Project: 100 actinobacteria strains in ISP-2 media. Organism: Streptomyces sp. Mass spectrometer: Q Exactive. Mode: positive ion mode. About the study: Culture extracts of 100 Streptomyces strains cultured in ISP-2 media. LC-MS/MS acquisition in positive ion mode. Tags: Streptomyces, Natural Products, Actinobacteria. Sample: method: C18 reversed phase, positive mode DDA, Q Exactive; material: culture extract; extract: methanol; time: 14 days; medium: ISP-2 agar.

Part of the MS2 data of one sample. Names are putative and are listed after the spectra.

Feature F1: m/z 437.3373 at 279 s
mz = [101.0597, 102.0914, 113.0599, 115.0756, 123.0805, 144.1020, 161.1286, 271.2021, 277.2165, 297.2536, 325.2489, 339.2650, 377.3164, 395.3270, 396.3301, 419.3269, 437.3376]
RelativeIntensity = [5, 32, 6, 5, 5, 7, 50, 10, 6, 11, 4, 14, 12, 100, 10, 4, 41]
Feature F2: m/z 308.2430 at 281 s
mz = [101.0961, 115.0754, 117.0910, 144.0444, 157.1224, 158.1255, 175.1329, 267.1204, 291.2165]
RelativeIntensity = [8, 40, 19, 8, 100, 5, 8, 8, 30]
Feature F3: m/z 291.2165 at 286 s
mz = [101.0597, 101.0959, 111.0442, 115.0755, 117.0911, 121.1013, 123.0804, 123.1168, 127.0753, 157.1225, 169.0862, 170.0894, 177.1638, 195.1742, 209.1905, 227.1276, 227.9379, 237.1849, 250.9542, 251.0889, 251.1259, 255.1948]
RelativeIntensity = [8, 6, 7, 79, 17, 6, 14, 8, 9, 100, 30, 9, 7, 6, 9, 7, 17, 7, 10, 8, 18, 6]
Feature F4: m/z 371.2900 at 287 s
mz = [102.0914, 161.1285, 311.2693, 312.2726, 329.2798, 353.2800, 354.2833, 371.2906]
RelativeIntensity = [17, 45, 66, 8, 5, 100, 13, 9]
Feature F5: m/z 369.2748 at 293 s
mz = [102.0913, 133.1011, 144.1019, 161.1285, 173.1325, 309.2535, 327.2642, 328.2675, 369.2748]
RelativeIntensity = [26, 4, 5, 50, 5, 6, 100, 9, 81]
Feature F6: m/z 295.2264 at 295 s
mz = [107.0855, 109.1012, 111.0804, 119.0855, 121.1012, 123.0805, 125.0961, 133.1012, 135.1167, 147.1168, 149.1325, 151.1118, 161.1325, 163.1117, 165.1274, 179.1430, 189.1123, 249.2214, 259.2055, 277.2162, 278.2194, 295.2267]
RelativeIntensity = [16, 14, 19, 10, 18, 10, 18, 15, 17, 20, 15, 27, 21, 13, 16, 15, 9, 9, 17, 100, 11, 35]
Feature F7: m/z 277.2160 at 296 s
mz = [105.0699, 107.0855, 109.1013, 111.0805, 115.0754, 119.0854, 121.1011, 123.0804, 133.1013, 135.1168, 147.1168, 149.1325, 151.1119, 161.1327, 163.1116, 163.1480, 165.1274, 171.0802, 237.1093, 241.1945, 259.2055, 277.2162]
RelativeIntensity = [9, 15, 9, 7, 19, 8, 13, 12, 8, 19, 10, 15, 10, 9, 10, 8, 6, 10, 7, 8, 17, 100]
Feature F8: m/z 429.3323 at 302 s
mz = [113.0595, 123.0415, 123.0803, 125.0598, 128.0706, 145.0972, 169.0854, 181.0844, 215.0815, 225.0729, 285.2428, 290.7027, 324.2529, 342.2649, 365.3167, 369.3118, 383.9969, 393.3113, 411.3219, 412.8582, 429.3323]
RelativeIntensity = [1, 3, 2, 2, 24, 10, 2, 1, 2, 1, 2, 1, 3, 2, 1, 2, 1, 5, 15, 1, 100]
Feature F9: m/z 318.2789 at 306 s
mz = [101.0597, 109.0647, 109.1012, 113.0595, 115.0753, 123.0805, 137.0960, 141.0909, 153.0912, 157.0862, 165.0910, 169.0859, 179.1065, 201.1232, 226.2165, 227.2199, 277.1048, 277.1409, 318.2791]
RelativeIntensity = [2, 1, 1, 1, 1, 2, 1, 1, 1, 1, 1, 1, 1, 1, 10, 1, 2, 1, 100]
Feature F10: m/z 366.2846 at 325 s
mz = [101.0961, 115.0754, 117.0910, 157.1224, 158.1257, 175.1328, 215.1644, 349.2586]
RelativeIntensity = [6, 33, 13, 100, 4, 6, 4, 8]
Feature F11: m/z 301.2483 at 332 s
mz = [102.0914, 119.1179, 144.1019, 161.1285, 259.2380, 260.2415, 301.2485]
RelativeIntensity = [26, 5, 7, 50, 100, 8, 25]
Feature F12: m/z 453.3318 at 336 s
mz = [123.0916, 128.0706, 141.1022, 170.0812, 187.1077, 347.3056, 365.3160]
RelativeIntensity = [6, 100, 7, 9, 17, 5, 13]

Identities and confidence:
F1 (437.3373): Peaks explained: 395.3270 C23H43N2O3+, 161.1286 C7H17N2O2+. The ion is best explained as C25H45N2O4+.
F2 (308.2430): Peaks explained: 291.2165 C15H31O5+, 157.1224 C9H17O2+, 117.0910 C6H13O2+, 115.0754 C6H11O2+. Likely formula C15H30O5 ([M+NH4]+, ion C15H34NO5+).
F3 (291.2165): Likely formula C15H30O5 ([M+H]+, ion C15H31O5+).
F4 (371.2900): Likely formula C20H38N2O4 ([M+H]+, ion C20H39N2O4+).
F5 (369.2748): Main product ions: 327.2642 C18H35N2O3+, 161.1285 C7H17N2O2+. Best ion formula, uncertain: C20H37N2O4+.
F6 (295.2264): Main product ions: 277.2162 C18H29O2+, 161.1325 C12H17+, 151.1118 C10H15O+, 147.1168 C11H15+, 125.0961 C8H13O+, 111.0804 C7H11O+. Composition C18H31O3+; not identified further.
F7 (277.2160): Composition C18H29O2+; not identified further. Possibly an in-source product of F6.
F8 (429.3323): Best ion formula, uncertain: C23H45N2O5+.
F9 (318.2789): Composition C21H36NO+; not identified further.
F10 (366.2846): Fragments: 349.2586 C18H37O6+, 157.1224 C9H17O2+, 117.0910 C6H13O2+, 115.0754 C6H11O2+. Likely formula C18H36O6 ([M+NH4]+, ion C18H40NO6+).
Candidates for C18H36O6 [M+NH4]+, with the chance of each: 8% 1,5,9,13,17,21-hexaoxacyclotetracosane, C1COCCCOCCCOCCCOCCCOCCCOC1 | 8% CC1COC(C)COC(C)COC(C)COC(C)COC(C)CO1 | 84% none of these
F11 (301.2483): Assigned ions: 259.2380 C14H31N2O2+, 161.1285 C7H17N2O2+. Likely formula C16H32N2O3 ([M+H]+, ion C16H33N2O3+).
F12 (453.3318): Peaks explained: 365.3160 C22H41N2O2+, 187.1077 C8H15N2O3+, 128.0706 C6H10NO2+. Composition C25H45N2O5+; not identified further.
